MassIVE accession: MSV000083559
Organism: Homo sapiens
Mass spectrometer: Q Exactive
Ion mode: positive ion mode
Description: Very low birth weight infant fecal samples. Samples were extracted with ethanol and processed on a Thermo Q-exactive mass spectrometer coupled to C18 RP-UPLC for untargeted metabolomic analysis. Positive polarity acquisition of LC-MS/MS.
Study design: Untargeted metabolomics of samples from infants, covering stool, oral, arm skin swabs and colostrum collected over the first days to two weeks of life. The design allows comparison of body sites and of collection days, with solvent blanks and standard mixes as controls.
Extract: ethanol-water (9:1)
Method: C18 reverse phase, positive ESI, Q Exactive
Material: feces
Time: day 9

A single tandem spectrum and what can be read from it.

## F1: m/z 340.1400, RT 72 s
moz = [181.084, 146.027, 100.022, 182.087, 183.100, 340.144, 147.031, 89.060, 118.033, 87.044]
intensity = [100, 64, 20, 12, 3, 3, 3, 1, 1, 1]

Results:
F1 (340.1400): No confident match or formula.
